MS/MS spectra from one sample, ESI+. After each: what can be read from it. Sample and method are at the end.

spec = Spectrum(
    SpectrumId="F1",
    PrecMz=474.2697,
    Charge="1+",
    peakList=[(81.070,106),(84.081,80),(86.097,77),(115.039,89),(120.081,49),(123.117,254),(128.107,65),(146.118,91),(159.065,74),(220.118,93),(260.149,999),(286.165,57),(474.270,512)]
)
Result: Likely formula C23H39NO9 ([M+H]+, ion C23H40NO9+). Class: Carboxylic acids and derivatives. Confidence 0.93. It comes off at 2.7 min.
Ranked candidates for C23H39NO9 [M+H]+: 0.22 COC(=O)CCC(=O)OCCOCCN1C(C)(C)CC(OC(=O)CCC(=O)OC)CC1(C)C (in silico); 0.78 other
Fragment ions: 81.070 C6H9+; 84.081 C5H10N+; 86.097 C5H12N+; 115.039 C5H7O3+; 120.081 C8H10N+; 123.117 C9H15+; 128.107 C7H14NO+; 146.118 C7H16NO2+; 159.065 C7H11O4+; 220.118 C9H18NO5+; 260.149 C12H22NO5+; 286.165 C14H24NO5+; 474.270 C23H40NO9+ precursor

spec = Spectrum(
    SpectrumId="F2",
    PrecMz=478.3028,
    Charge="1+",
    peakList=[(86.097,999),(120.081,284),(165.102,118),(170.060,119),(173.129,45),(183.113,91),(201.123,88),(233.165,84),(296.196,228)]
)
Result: Likely formula C24H39N5O5 ([M+H]+, ion C24H40N5O5+). Class: Polypeptides. Confidence 0.92. It comes off at 2.7 min.
Fragment ions: 86.097 C5H12N+; 120.081 C8H10N+; 165.102 C9H13N2O+; 170.060 C11H8NO+; 173.129 C8H17N2O2+; 183.113 C9H15N2O2+; 201.123 C9H17N2O3+; 233.165 C14H21N2O+

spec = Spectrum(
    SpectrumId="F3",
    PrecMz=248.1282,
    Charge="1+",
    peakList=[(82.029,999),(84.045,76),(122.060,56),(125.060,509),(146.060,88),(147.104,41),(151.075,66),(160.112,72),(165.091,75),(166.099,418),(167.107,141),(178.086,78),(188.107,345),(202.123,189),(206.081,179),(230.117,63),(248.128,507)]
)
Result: Likely formula C14H17NO3 ([M+H]+, ion C14H18NO3+). Confidence 0.95. It comes off at 2.7 min.
Fragment ions: 82.029 C4H4NO+; 84.045 C4H6NO+; 122.060 C7H8NO+; 125.060 C7H9O2+; 146.060 C9H8NO+; 151.075 C9H11O2+; 160.112 C11H14N+; 165.091 C10H13O2+; 166.099 C10H14O2+•; 167.107 C10H15O2+; 178.086 C10H12NO2+; 188.107 C12H14NO+; 202.123 C13H16NO+; 206.081 C11H12NO3+; 230.117 C14H16NO2+; 248.128 C14H18NO3+ precursor

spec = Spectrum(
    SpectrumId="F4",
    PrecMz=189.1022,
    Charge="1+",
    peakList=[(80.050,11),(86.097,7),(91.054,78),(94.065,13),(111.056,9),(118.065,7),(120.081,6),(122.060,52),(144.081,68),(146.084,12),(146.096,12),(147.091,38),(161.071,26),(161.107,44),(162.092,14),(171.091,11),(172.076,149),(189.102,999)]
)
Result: The ion is C11H13N2O+. Confidence 0.99. It comes off at 2.7 min.
Fragment ions: 80.050 C5H6N+; 91.054 C7H7+; 94.065 C6H8N+; 111.056 C5H7N2O+; 118.065 C8H8N+; 120.081 C8H10N+; 122.060 C7H8NO+; 144.081 C10H10N+; 146.096 C10H12N+; 147.091 C9H11N2+; 161.071 C9H9N2O+; 161.107 C10H13N2+; 162.092 C10H12NO+; 171.091 C11H11N2+; 172.076 C11H10NO+; 189.102 C11H13N2O+ precursor

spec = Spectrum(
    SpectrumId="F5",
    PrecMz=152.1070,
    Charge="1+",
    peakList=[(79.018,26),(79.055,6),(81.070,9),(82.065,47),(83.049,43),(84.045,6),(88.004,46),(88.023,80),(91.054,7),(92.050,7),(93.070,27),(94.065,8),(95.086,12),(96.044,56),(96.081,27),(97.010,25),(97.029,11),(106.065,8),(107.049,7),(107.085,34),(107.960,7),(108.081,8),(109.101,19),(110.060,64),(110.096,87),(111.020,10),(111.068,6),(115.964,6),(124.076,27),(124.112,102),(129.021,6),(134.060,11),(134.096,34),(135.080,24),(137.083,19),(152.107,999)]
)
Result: The ion is C9H14NO+. Confidence 0.99. It comes off at 2.8 min.
Fragment ions: 79.018 C5H3O+; 79.055 C6H7+; 81.070 C6H9+; 82.065 C5H8N+; 83.049 C5H7O+; 84.045 C4H6NO+; 91.054 C7H7+; 92.050 C6H6N+; 93.070 C7H9+; 94.065 C6H8N+; 95.086 C7H11+; 96.044 C5H6NO+; 96.081 C6H10N+; 106.065 C7H8N+; 107.049 C7H7O+; 107.085 C8H11+; 108.081 C7H10N+; 109.101 C8H13+; 110.060 C6H8NO+; 110.096 C7H12N+; 124.076 C7H10NO+; 124.112 C8H14N+; 134.096 C9H12N+; 135.080 C9H11O+; 137.083 C8H11NO+•; 152.107 C9H14NO+ precursor

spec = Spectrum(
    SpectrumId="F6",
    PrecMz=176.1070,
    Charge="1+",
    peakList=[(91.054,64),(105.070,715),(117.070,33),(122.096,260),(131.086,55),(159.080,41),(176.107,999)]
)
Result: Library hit: C3 1 N-Acyl 2-phenylethylamine; C11H13NO; [M+H]+; C=CC(=O)NCCc1ccccc1. Stereochemistry is not determined. It comes off at 2.8 min.
Fragment ions: 91.054 C7H7+ benzyl/tropylium; 105.070 C8H9+ (piece *CCc1ccccc1); 117.070 C9H9+; 122.096 C8H12N+ (piece *NCCc1ccccc1); 131.086 C10H11+; 159.080 C11H11O+; 176.107 C11H14NO+ precursor

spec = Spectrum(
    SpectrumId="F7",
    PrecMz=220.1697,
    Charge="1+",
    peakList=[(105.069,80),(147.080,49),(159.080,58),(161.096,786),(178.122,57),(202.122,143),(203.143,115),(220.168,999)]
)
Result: The ion is C14H22NO+. Confidence 0.99. It comes off at 2.8 min.
Fragment ions: 105.069 C8H9+; 147.080 C10H11O+; 161.096 C11H13O+; 203.143 C14H19O+; 220.168 C14H22NO+ precursor

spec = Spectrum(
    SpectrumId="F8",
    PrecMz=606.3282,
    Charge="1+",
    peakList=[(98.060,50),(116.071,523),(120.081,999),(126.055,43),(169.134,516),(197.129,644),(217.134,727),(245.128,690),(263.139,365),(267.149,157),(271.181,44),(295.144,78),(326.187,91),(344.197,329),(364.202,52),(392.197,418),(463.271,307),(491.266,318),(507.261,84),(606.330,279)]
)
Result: Likely formula C33H43N5O6 ([M+H]+, ion C33H44N5O6+). Class: Polypeptides. Confidence 1.00. It comes off at 2.9 min.
Ranked candidates for C33H43N5O6 [M+H]+: 0.22 CC(C)C(N)C(=O)N1CCCC1C(=O)NC(Cc1ccccc1)C(=O)NC(Cc1ccccc1)C(=O)N1CCCC1C(=O)O (in silico); 0.78 other
Fragment ions: 98.060 C5H8NO+; 116.071 C5H10NO2+; 120.081 C8H10N+; 126.055 C6H8NO2+; 169.134 C9H17N2O+; 197.129 C10H17N2O2+; 217.134 C13H17N2O+; 245.128 C14H17N2O2+; 263.139 C14H19N2O3+; 267.149 C17H19N2O+; 271.181 C17H23N2O+; 295.144 C18H19N2O2+; 326.187 C19H24N3O2+; 344.197 C19H26N3O3+; 364.202 C22H26N3O2+; 392.197 C23H26N3O3+; 463.271 C27H35N4O3+; 491.266 C28H35N4O4+; 507.261 C28H35N4O5+; 606.330 C33H44N5O6+ precursor

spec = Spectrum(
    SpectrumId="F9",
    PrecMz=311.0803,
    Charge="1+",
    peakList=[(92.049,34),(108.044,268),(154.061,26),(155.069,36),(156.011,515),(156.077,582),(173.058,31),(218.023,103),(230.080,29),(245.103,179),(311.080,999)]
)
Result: C12H14N4O4S, seen as [M+H]+. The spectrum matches Sulfadimethoxine, COc1cc(NS(=O)(=O)c2ccc(N)cc2)nc(OC)n1 (MSI level 2). Regioisomers cannot be ruled out by MS2. It comes off at 2.9 min.
Fragment ions: 92.049 C6H6N+ (piece *c1ccc(N)cc1); 108.044 C6H6NO+; 154.061 C6H8N3O2+ (piece *Nc1cc(OC)nc(OC)n1); 156.011 C6H6NO2S+ (piece *S(=O)(=O)c1ccc(N)cc1); 156.077 C6H10N3O2+ (piece *Nc1cc(OC)nc(OC)n1); 218.023 C6H8N3O4S+ (piece *S(=O)(=O)Nc1cc(OC)nc(OC)n1); 245.103 C12H13N4O2+; 311.080 C12H15N4O4S+ precursor

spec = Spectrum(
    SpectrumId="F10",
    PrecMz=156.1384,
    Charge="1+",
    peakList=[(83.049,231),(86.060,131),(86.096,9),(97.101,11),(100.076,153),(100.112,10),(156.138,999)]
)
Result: Likely formula C9H17NO ([M+H]+, ion C9H18NO+). Confidence 0.98. It comes off at 2.9 min.
Ranked candidates for C9H17NO [M+H]+: 0.34 3-methyl-N-(2-methylpropyl)but-2-enamide, CC(C)=CC(=O)NCC(C)C; 0.13 N-pentylbut-2-enamide, CC=CC(=O)NCCCCC; 0.53 other
Fragment ions: 83.049 C5H7O+; 86.060 C4H8NO+; 86.096 C5H12N+; 97.101 C7H13+; 100.076 C5H10NO+; 100.112 C6H14N+; 156.138 C9H18NO+ precursor

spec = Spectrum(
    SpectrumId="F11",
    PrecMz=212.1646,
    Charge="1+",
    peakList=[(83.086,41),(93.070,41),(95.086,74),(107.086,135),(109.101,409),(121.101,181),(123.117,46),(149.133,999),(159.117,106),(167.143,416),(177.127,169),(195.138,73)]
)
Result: The ion is C12H22NO2+. Confidence 1.00. It comes off at 3.0 min.
Fragment ions: 83.086 C6H11+; 93.070 C7H9+; 95.086 C7H11+; 107.086 C8H11+; 109.101 C8H13+; 121.101 C9H13+; 123.117 C9H15+; 149.133 C11H17+; 159.117 C12H15+; 167.143 C11H19O+; 177.127 C12H17O+; 195.138 C12H19O2+

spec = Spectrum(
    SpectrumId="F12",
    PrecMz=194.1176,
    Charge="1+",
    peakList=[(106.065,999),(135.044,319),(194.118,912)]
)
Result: Likely formula C11H15NO2 ([M+H]+, ion C11H16NO2+). Confidence 0.99. It comes off at 3.0 min.
Ranked candidates for C11H15NO2 [M+H]+: 0.12 ethyl 3-(4-aminophenyl)propanoate, CCOC(=O)CCc1ccc(N)cc1; 0.88 other
Fragment ions: 106.065 C7H8N+; 135.044 C8H7O2+; 194.118 C11H16NO2+ precursor

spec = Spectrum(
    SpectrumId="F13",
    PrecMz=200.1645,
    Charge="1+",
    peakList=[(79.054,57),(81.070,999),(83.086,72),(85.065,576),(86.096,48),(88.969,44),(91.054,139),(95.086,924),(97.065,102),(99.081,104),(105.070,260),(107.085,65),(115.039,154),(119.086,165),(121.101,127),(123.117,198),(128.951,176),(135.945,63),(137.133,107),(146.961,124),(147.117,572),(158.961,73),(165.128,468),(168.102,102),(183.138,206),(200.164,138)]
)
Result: The ion is C11H22NO2+. Confidence 0.96. It comes off at 3.0 min.
Fragment ions: 79.054 C6H7+; 81.070 C6H9+; 83.086 C6H11+; 85.065 C5H9O+; 86.096 C5H12N+; 91.054 C7H7+; 95.086 C7H11+; 97.065 C6H9O+; 99.081 C6H11O+; 105.070 C8H9+; 107.085 C8H11+; 119.086 C9H11+; 121.101 C9H13+; 123.117 C9H15+; 137.133 C10H17+; 147.117 C11H15+; 165.128 C11H17O+; 183.138 C11H19O2+; 200.164 C11H22NO2+ precursor

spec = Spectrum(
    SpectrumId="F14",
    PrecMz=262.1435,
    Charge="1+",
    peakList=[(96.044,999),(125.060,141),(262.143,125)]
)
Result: Tentative composition C15H20NO3+. Confidence 0.84. It comes off at 3.1 min.
Fragment ions: 96.044 C5H6NO+; 125.060 C7H9O2+; 262.143 C15H20NO3+ precursor

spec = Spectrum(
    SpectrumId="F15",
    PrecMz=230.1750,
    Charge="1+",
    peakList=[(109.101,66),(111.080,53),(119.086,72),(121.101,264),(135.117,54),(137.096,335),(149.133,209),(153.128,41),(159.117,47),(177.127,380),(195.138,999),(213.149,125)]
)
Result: Likely formula C12H20O3 ([M+NH4]+, ion C12H24NO3+). Confidence 0.97. It comes off at 3.1 min.
Fragment ions: 109.101 C8H13+; 111.080 C7H11O+; 119.086 C9H11+; 121.101 C9H13+; 135.117 C10H15+; 137.096 C9H13O+; 149.133 C11H17+; 153.128 C10H17O+; 159.117 C12H15+; 177.127 C12H17O+; 195.138 C12H19O2+; 213.149 C12H21O3+

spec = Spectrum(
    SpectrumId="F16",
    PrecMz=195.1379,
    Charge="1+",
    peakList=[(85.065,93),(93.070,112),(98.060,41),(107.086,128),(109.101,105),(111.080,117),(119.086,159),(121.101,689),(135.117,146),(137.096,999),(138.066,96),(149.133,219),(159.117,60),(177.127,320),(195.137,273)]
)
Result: The ion is C12H19O2+. Confidence 1.00. It comes off at 3.1 min.
Fragment ions: 85.065 C5H9O+; 93.070 C7H9+; 107.086 C8H11+; 109.101 C8H13+; 111.080 C7H11O+; 119.086 C9H11+; 121.101 C9H13+; 135.117 C10H15+; 137.096 C9H13O+; 149.133 C11H17+; 159.117 C12H15+; 177.127 C12H17O+; 195.137 C12H19O2+ precursor

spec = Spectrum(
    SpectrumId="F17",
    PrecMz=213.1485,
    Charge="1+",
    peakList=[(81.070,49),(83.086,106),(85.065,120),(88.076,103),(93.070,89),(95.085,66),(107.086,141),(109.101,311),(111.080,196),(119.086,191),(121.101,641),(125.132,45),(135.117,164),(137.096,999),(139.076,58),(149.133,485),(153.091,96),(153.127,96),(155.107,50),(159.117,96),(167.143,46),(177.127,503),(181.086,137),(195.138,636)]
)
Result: Likely formula C12H20O3 ([M+H]+, ion C12H21O3+). Confidence 0.94. It comes off at 3.1 min.
Fragment ions: 81.070 C6H9+; 83.086 C6H11+; 85.065 C5H9O+; 93.070 C7H9+; 95.085 C7H11+; 107.086 C8H11+; 109.101 C8H13+; 111.080 C7H11O+; 119.086 C9H11+; 121.101 C9H13+; 125.132 C9H17+; 135.117 C10H15+; 137.096 C9H13O+; 139.076 C8H11O2+; 149.133 C11H17+; 153.091 C9H13O2+; 153.127 C10H17O+; 155.107 C9H15O2+; 159.117 C12H15+; 167.143 C11H19O+; 177.127 C12H17O+; 195.138 C12H19O2+

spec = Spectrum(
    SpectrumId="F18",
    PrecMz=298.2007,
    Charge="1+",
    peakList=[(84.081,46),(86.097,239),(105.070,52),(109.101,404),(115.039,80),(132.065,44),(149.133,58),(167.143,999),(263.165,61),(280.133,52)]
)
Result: The ion is C16H28NO4+. Confidence 0.99. It comes off at 3.2 min.
Fragment ions: 84.081 C5H10N+; 86.097 C5H12N+; 105.070 C8H9+; 109.101 C8H13+; 115.039 C5H7O3+; 132.065 C5H10NO3+; 149.133 C11H17+; 167.143 C11H19O+; 263.165 C16H23O3+

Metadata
Sample origin: Homo sapiens
MS platform: Q Exactive
Study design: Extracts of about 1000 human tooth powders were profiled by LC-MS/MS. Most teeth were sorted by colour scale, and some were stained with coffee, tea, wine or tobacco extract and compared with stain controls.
This injection: method: C18 reverse phase, ESI positive, Q Exactive; material: tooth powder; clinical group: no disease reported; extract: methanol-water (1:1)
Project: phase2 1000 teeth
Keywords: Teeth, Stains
